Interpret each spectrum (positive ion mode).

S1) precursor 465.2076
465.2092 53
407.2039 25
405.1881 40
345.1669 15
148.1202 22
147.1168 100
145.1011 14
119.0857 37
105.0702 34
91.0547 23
Ion C22H34NaO9+, likely [M+Na]+ of C22H34O9; structure open. RT 4.5 min.
Assigned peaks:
- 91.0547 C7H7+
- 105.0702 C8H9+
- 119.0857 C9H11+
- 145.1011 C11H13+
- 147.1168 C11H15+
- 345.1669 C18H26NaO5+
- 405.1881 C20H30NaO7+ loss of C2H4O2
- 407.2039 C20H32NaO7+ loss of C2H2O2
- 465.2092 precursor

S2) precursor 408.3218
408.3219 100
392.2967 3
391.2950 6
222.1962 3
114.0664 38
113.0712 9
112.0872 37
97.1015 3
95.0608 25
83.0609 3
Ion C23H42N3O3+, likely [M+H]+ of C23H41N3O3; structure open. RT 4.6 min.
Candidates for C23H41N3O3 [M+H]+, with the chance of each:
- 17% CCCCCCCCCCCCCCCCC(=O)NC(Cc1ncc[nH]1)C(=O)O
- 6% 2-(heptadecanoylamino)-3-(1H-imidazol-5-yl)propanoic acid, CCCCCCCCCCCCCCCCC(=O)NC(Cc1cnc[nH]1)C(=O)O (in silico)
- 77% not listed
Assigned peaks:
- 83.0609 C4H7N2+
- 95.0608 C5H7N2+
- 97.1015 C7H13+
- 112.0872 C5H10N3+
- 113.0712 C5H9N2O+
- 114.0664 C4H8N3O+
- 222.1962 C13H24N3+
- 391.2950 C23H39N2O3+ loss of NH3
- 408.3219 precursor

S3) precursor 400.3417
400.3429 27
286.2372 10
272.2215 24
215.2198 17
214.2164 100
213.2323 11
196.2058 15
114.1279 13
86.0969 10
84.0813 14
Composition C23H46NO4+; not identified further. RT 4.5 min.
Assigned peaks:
- 84.0813 C5H10N+
- 86.0969 C5H12N+
- 114.1279 C7H16N+
- 196.2058 C13H26N+
- 214.2164 C13H28NO+
- 272.2215 C15H30NO3+
- 286.2372 C16H32NO3+
- 400.3429 precursor

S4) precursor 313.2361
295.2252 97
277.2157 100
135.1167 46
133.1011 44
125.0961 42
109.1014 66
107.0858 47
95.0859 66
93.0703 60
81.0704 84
Composition C18H33O4+; not identified further. RT 4.9 min.
Assigned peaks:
- 81.0704 C6H9+
- 93.0703 C7H9+
- 95.0859 C7H11+
- 107.0858 C8H11+
- 109.1014 C8H13+
- 125.0961 C8H13O+
- 135.1167 C10H15+
- 277.2157 C18H29O2+ loss of 2 H2O

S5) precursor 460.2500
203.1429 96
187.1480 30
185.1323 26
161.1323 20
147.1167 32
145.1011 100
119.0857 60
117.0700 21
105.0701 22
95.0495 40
Ion C22H38NO9+, likely [M+NH4]+ of C22H34O9; structure open. RT 4.4 min.
Assigned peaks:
- 95.0495 C6H7O+
- 105.0701 C8H9+
- 117.0700 C9H9+
- 119.0857 C9H11+
- 145.1011 C11H13+
- 147.1167 C11H15+
- 161.1323 C12H17+
- 185.1323 C14H17+
- 187.1480 C14H19+
- 203.1429 C14H19O+

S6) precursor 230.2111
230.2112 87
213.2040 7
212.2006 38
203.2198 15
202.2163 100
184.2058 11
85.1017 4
Ion C13H28NO2+, likely [M+H]+ of C13H27NO2; structure open. RT 4.8 min.
Assigned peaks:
- 85.1017 C6H13+
- 184.2058 C12H26N+ loss of CH2O2
- 202.2163 C12H28NO+ loss of CO
- 212.2006 C13H26NO+ loss of H2O
- 230.2112 precursor

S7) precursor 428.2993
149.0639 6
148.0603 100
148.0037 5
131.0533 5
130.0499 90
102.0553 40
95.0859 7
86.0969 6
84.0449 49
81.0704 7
Ion C23H42NO6+, likely [M+H]+ of C23H41NO6; structure open. Likely class: Carboxylic acids and derivatives. RT 4.8 min.
Assigned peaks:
- 81.0704 C6H9+
- 84.0449 C4H6NO+
- 86.0969 C5H12N+
- 95.0859 C7H11+
- 102.0553 C4H8NO2+
- 130.0499 C5H8NO3+
- 148.0603 C5H10NO4+

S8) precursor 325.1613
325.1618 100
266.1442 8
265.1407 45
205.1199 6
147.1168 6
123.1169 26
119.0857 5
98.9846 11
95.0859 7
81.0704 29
Ion C15H26NaO6+, likely [M+Na]+ of C15H26O6; structure open. RT 4.6 min.
Candidates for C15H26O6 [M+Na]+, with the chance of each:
- 5% (3,6-diacetyloxy-2,4-dimethylheptyl) acetate, CC(=O)OCC(C)C(OC(C)=O)C(C)CC(C)OC(C)=O
- 4% [(3R,4S,6R)-4,6-diacetyloxy-7-methyloctan-3-yl] acetate, CCC(OC(C)=O)C(CC(OC(C)=O)C(C)C)OC(C)=O
- 3% CCCCCC(OC(C)=O)C(CCOC(C)=O)OC(C)=O (in silico)
- 88% not listed
Assigned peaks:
- 81.0704 C6H9+
- 95.0859 C7H11+
- 119.0857 C9H11+
- 123.1169 C9H15+
- 147.1168 C11H15+
- 205.1199 C11H18NaO2+
- 265.1407 C13H22NaO4+ loss of C2H4O2
- 325.1618 precursor

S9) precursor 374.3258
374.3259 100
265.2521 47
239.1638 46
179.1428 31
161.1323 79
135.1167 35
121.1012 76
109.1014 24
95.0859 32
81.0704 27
Composition C21H44NO4+; not identified further. RT 4.3 min.
Assigned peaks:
- 81.0704 C6H9+
- 95.0859 C7H11+
- 109.1014 C8H13+
- 121.1012 C9H13+
- 135.1167 C10H15+
- 161.1323 C12H17+
- 179.1428 C12H19O+
- 265.2521 C18H33O+
- 374.3259 precursor

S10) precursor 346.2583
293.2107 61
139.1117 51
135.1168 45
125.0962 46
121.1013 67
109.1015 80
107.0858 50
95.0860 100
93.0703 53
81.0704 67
Composition C18H36NO5+; not identified further. RT 4.5 min.
Assigned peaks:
- 81.0704 C6H9+
- 93.0703 C7H9+
- 95.0860 C7H11+
- 107.0858 C8H11+
- 109.1015 C8H13+
- 121.1013 C9H13+
- 125.0962 C8H13O+
- 135.1168 C10H15+
- 139.1117 C9H15O+
- 293.2107 C18H29O3+ loss of 2 H2O + NH3

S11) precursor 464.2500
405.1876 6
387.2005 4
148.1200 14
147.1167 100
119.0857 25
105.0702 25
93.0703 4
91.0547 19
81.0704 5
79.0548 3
Ion C21H38NO10+, likely [M+NH4]+ of C21H34O10; structure open. Likely class: Carboxylic acids and derivatives. RT 4.5 min.
Assigned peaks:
- 81.0704 C6H9+
- 91.0547 C7H7+
- 93.0703 C7H9+
- 105.0702 C8H9+
- 119.0857 C9H11+
- 147.1167 C11H15+

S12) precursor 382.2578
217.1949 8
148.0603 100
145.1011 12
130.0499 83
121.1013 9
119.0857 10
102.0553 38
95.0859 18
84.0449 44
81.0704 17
Ion C21H36NO5+, likely [M+H]+ of C21H35NO5; structure open. Likely class: Carboxylic acids and derivatives. RT 4.5 min.
Assigned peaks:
- 81.0704 C6H9+
- 84.0449 C4H6NO+
- 95.0859 C7H11+
- 102.0553 C4H8NO2+
- 119.0857 C9H11+
- 121.1013 C9H13+
- 130.0499 C5H8NO3+
- 145.1011 C11H13+
- 148.0603 C5H10NO4+
- 217.1949 C16H25+

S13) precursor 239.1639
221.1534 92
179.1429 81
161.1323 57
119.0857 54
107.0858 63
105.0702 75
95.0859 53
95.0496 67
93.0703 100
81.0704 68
Level 3: related to the [M+H]+ ion of 8-[3-oxo-2-[(E)-pent-2-enyl]cyclopenten-1-yl]octanoic acid, CCC=CCC1=C(CCCCCCCC(=O)O)CCC1=O, with -C4H6 (-54.0470 Da). So [M+H]+ of C14H22O3. Treat the relationship as a lead only. May be an in-source fragment of S9. RT 4.4 min.
Assigned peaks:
- 81.0704 C6H9+
- 93.0703 C7H9+
- 95.0496 C6H7O+
- 95.0859 C7H11+
- 105.0702 C8H9+
- 107.0858 C8H11+
- 119.0857 C9H11+
- 221.1534 C14H21O2+ loss of H2O

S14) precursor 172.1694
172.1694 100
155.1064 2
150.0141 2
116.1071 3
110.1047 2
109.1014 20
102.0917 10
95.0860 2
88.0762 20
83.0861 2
Ion C10H22NO+, likely [M+H]+ of C10H21NO; structure open. RT 4.4 min.
Candidates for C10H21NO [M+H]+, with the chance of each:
- 19% Decanamide, CCCCCCCCCC(N)=O
- 81% not listed
Assigned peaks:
- 83.0861 C6H11+ loss of C4H11NO
- 88.0762 C4H10NO+ loss of C6H12
- 95.0860 C7H11+ loss of C3H11NO
- 102.0917 C5H12NO+ loss of C5H10
- 109.1014 C8H13+ loss of C2H9NO
- 116.1071 C6H14NO+ loss of C4H8
- 172.1694 precursor

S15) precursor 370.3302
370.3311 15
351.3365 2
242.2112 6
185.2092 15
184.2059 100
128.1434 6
Composition C22H44NO3+; not identified further. RT 4.6 min.
Assigned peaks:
- 128.1434 C8H18N+
- 184.2059 C12H26N+
- 242.2112 C14H28NO2+
- 370.3311 precursor

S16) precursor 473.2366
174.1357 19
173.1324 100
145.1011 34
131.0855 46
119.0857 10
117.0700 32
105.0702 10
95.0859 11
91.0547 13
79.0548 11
Ion C23H37O10+, likely [M+H]+ of C23H36O10; structure open. RT 4.8 min.
Candidates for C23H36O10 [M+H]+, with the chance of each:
- 11% C=CCC(CC(CC(CC(CC(C)OC(C)=O)OC(C)=O)OC(C)=O)OC(C)=O)OC(C)=O
- 89% not listed
Assigned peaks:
- 79.0548 C6H7+
- 91.0547 C7H7+
- 95.0859 C7H11+
- 105.0702 C8H9+
- 117.0700 C9H9+
- 119.0857 C9H11+
- 131.0855 C10H11+
- 145.1011 C11H13+
- 173.1324 C13H17+

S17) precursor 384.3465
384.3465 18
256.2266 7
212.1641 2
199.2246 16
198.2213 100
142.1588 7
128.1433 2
Composition C23H46NO3+; not identified further. RT 4.8 min.
Assigned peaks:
- 142.1588 C9H20N+
- 198.2213 C13H28N+
- 256.2266 C15H30NO2+
- 384.3465 precursor

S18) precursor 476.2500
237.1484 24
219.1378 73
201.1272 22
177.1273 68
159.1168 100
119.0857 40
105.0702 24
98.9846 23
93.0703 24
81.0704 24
Ion C22H38NO10+, likely [M+NH4]+ of C22H34O10; structure open. RT 4.7 min.
Assigned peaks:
- 81.0704 C6H9+
- 93.0703 C7H9+
- 105.0702 C8H9+
- 119.0857 C9H11+
- 159.1168 C12H15+
- 177.1273 C12H17O+
- 201.1272 C14H17O+
- 219.1378 C14H19O2+
- 237.1484 C14H21O3+

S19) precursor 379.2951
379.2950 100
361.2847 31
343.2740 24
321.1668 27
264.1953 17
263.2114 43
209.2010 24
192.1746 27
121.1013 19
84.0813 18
Composition C22H39N2O3+; not identified further. RT 4.4 min.
Assigned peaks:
- 84.0813 C5H10N+
- 121.1013 C9H13+
- 192.1746 C13H22N+
- 209.2010 C13H25N2+
- 263.2114 C16H27N2O+
- 264.1953 C16H26NO2+
- 343.2740 C22H35N2O+ loss of 2 H2O
- 361.2847 C22H37N2O2+ loss of H2O
- 379.2950 precursor

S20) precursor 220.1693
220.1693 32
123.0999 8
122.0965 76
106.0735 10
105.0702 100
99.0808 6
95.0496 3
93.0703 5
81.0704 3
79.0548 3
Ion C14H22NO+, likely [M+H]+ of C14H21NO; structure open. Likely class: Fatty Acyls. RT 4.4 min.
Candidates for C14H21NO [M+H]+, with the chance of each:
- 13% Phenylethylamide 219.2, CCCCCC(=O)NCCc1ccccc1
- 87% not listed
Assigned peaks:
- 93.0703 C7H9+
- 99.0808 C6H11O+
- 105.0702 C8H9+
- 122.0965 C8H12N+ loss of C6H10O
- 220.1693 precursor

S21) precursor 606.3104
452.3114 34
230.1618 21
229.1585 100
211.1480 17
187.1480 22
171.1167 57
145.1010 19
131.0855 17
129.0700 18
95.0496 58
Ion C28H48NO13+, likely [M+NH4]+ of C28H44O13; structure open. RT 4.7 min.
Assigned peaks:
- 95.0496 C6H7O+
- 129.0700 C10H9+
- 131.0855 C10H11+
- 145.1010 C11H13+
- 171.1167 C13H15+
- 187.1480 C14H19+
- 211.1480 C16H19+
- 229.1585 C16H21O+
- 452.3114 C26H44O6+•

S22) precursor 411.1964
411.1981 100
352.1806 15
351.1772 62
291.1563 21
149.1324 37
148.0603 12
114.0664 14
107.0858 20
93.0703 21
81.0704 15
Ion C19H32NaO8+, likely [M+Na]+ of C19H32O8; structure open. Likely class: Carboxylic acids and derivatives. RT 4.8 min.
Assigned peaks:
- 81.0704 C6H9+
- 93.0703 C7H9+
- 107.0858 C8H11+
- 149.1324 C11H17+
- 291.1563 C15H24NaO4+
- 351.1772 C17H28NaO6+ loss of C2H4O2
- 411.1981 precursor

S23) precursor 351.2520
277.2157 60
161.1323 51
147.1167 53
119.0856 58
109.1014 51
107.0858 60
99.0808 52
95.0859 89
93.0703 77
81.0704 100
Level 3: related to FA 18:3;O, with +C3H4O (+56.0262 Da). Ion C21H35O4+, neutral C21H34O4. The formula is firmer than the structure. RT 4.6 min.
Assigned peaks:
- 81.0704 C6H9+
- 93.0703 C7H9+
- 95.0859 C7H11+
- 99.0808 C6H11O+
- 107.0858 C8H11+
- 109.1014 C8H13+
- 119.0856 C9H11+
- 147.1167 C11H15+
- 161.1323 C12H17+
- 277.2157 C18H29O2+ loss of C3H6O2

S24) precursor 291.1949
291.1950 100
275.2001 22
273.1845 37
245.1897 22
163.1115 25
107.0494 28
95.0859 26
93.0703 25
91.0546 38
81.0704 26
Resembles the [M+H]+ spectrum of 1,7,7-Trimethyl-1,2,3,3a,5a,6,7,8-Octahydrocyclopenta[c]pentalene-4-Carboxylic Acid (CC1CCC2C(C(=O)O)=CC3CC(C)(C)CC132, m/z 235.1693); the precursor differs by +C3H4O. Ion C18H27O3+, neutral C18H26O3. Treat the relationship as a lead only. RT 4.8 min.
Assigned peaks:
- 81.0704 C6H9+
- 91.0546 C7H7+
- 93.0703 C7H9+
- 95.0859 C7H11+
- 107.0494 C7H7O+
- 163.1115 C11H15O+
- 245.1897 C17H25O+ loss of CH2O2
- 273.1845 C18H25O2+ loss of H2O
- 291.1950 precursor

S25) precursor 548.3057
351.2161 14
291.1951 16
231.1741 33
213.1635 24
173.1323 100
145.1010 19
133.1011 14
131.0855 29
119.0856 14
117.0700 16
Ion C26H46NO11+, likely [M+NH4]+ of C26H42O11; structure open. RT 4.8 min.
Assigned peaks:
- 117.0700 C9H9+
- 119.0856 C9H11+
- 131.0855 C10H11+
- 145.1010 C11H13+
- 173.1323 C13H17+
- 213.1635 C16H21+
- 231.1741 C16H23O+
- 291.1951 C18H27O3+
- 351.2161 C20H31O5+

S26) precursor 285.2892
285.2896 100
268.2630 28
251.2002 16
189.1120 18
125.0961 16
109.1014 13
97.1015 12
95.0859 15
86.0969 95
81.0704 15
Ion C17H37N2O+, likely [M+H]+ of C17H36N2O; structure open. RT 4.5 min.
Candidates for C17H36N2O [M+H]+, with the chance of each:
- 13% N-(5-aminopentyl)dodecanamide, CCCCCCCCCCCC(=O)NCCCCCN (in silico)
- 4% 7-amino-N-decylheptanamide, CCCCCCCCCCNC(=O)CCCCCCN
- 4% N-(3-aminopropyl)tetradecanamide, CCCCCCCCCCCCCC(=O)NCCCN
- 79% not listed
Assigned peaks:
- 81.0704 C6H9+
- 86.0969 C5H12N+
- 95.0859 C7H11+
- 97.1015 C7H13+
- 109.1014 C8H13+
- 125.0961 C8H13O+
- 268.2630 C17H34NO+ loss of NH3
- 285.2896 precursor

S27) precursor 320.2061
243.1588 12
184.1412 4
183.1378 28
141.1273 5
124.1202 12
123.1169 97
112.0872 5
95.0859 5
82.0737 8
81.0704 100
Ion C15H30NO6+, likely [M+NH4]+ of C15H26O6; structure open. RT 4.6 min.
Candidates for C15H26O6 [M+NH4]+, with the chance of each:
- 32% 2,2-bis(acetyloxymethyl)heptyl acetate, CCCCCC(COC(C)=O)(COC(C)=O)COC(C)=O
- 4% (6,7-diacetyloxy-5-ethylheptyl) acetate, CCC(CCCCOC(C)=O)C(COC(C)=O)OC(C)=O
- 4% CCCCCCC(OC(C)=O)C(COC(C)=O)OC(C)=O (in silico)
- 60% not listed
Assigned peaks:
- 81.0704 C6H9+
- 95.0859 C7H11+
- 123.1169 C9H15+
- 141.1273 C9H17O+
- 183.1378 C11H19O2+
- 243.1588 C13H23O4+ loss of C2H7NO2

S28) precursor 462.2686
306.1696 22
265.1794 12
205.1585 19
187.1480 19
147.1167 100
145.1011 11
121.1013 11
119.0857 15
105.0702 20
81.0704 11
Ion C22H40NO9+, likely [M+NH4]+ of C22H36O9; structure open. Likely class: Carboxylic acids and derivatives. RT 4.7 min.
Assigned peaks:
- 81.0704 C6H9+
- 105.0702 C8H9+
- 119.0857 C9H11+
- 121.1013 C9H13+
- 145.1011 C11H13+
- 147.1167 C11H15+
- 187.1480 C14H19+
- 205.1585 C14H21O+
- 265.1794 C16H25O3+

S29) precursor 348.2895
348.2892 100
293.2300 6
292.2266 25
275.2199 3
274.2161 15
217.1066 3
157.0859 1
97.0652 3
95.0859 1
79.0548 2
Composition C22H38NO2+; not identified further. RT 4.4 min.
Assigned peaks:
- 79.0548 C6H7+
- 95.0859 C7H11+
- 97.0652 C6H9O+
- 274.2161 C18H28NO+ loss of C4H10O
- 292.2266 C18H30NO2+ loss of C4H8
- 348.2892 precursor

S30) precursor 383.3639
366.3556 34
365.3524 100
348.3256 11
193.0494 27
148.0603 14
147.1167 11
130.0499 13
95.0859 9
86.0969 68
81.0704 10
Ion C23H47N2O2+, likely [M+H]+ of C23H46N2O2; structure open. Likely class: Fatty Acyls. RT 4.7 min.
Assigned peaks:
- 81.0704 C6H9+
- 86.0969 C5H12N+
- 95.0859 C7H11+
- 147.1167 C11H15+
- 348.3256 C23H42NO+ loss of H2O + NH3
- 365.3524 C23H45N2O+ loss of H2O

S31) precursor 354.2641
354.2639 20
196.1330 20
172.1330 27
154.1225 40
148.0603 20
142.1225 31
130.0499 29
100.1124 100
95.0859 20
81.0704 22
Best ion formula, uncertain: C20H36NO4+. RT 4.9 min.
Assigned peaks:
- 81.0704 C6H9+
- 95.0859 C7H11+
- 100.1124 C6H14N+
- 130.0499 C5H8NO3+
- 142.1225 C8H16NO+
- 148.0603 C5H10NO4+
- 154.1225 C9H16NO+
- 172.1330 C9H18NO2+
- 196.1330 C11H18NO2+
- 354.2639 precursor

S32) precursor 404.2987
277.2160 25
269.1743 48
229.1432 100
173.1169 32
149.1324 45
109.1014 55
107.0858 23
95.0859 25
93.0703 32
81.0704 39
Ion C21H42NO6+, likely [M+NH4]+ of C21H38O6; structure open. RT 4.6 min.
Assigned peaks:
- 81.0704 C6H9+
- 93.0703 C7H9+
- 95.0859 C7H11+
- 107.0858 C8H11+
- 109.1014 C8H13+
- 149.1324 C11H17+
- 173.1169 C9H17O3+
- 229.1432 C12H21O4+
- 277.2160 C18H29O2+

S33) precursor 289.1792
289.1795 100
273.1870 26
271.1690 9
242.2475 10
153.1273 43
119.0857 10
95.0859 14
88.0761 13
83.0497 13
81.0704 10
Composition C18H25O3+; not identified further. RT 4.4 min.
Assigned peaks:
- 81.0704 C6H9+
- 83.0497 C5H7O+
- 95.0859 C7H11+
- 119.0857 C9H11+
- 153.1273 C10H17O+
- 271.1690 C18H23O2+ loss of H2O
- 289.1795 precursor

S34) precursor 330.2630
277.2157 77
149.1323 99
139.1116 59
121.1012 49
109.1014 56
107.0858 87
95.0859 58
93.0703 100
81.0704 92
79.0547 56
Ion C18H36NO4+, likely [M+NH4]+ of C18H32O4; structure open. RT 4.9 min.
Assigned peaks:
- 79.0547 C6H7+
- 81.0704 C6H9+
- 93.0703 C7H9+
- 95.0859 C7H11+
- 107.0858 C8H11+
- 109.1014 C8H13+
- 121.1012 C9H13+
- 139.1116 C9H15O+
- 149.1323 C11H17+
- 277.2157 C18H29O2+ loss of 2 H2O + NH3

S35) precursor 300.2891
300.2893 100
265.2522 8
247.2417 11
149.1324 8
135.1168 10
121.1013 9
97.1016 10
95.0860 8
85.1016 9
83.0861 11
Composition C18H38NO2+; not identified further. RT 4.6 min.
Assigned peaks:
- 83.0861 C6H11+
- 85.1016 C6H13+
- 95.0860 C7H11+
- 97.1016 C7H13+
- 121.1013 C9H13+
- 135.1168 C10H15+
- 149.1324 C11H17+
- 247.2417 C18H31+ loss of 2 H2O + NH3
- 265.2522 C18H33O+ loss of H2O + NH3
- 300.2893 precursor

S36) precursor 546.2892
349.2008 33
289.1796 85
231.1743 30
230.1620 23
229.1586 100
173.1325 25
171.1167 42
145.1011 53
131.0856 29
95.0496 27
Ion C26H44NO11+, likely [M+NH4]+ of C26H40O11; structure open. RT 4.7 min.
Assigned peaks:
- 95.0496 C6H7O+
- 131.0856 C10H11+
- 145.1011 C11H13+
- 171.1167 C13H15+
- 173.1325 C13H17+
- 229.1586 C16H21O+
- 231.1743 C16H23O+
- 289.1796 C18H25O3+
- 349.2008 C20H29O5+

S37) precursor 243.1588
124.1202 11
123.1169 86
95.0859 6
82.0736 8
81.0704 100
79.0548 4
Ion C13H23O4+, likely [M+H]+ of C13H22O4; structure open. RT 4.7 min.
Assigned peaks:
- 79.0548 C6H7+
- 81.0704 C6H9+
- 95.0859 C7H11+
- 123.1169 C9H15+

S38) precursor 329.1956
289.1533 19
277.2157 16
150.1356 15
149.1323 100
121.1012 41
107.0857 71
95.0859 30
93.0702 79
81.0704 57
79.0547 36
Ion C17H29O6+, likely [M+H]+ of C17H28O6; structure open. RT 4.8 min.
Assigned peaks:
- 79.0547 C6H7+
- 81.0704 C6H9+
- 93.0702 C7H9+
- 95.0859 C7H11+
- 107.0857 C8H11+
- 121.1012 C9H13+
- 149.1323 C11H17+

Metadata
Organism: Homo sapiens
Instrument: Q Exactive
Preparation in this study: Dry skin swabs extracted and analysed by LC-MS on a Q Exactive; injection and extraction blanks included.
Sample: clinical group: post rupture; material: skin swab, left hip (dry swab); time: 12 days since placement
Study: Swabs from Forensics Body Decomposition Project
Keywords: Corpse, Swab, Decomposition
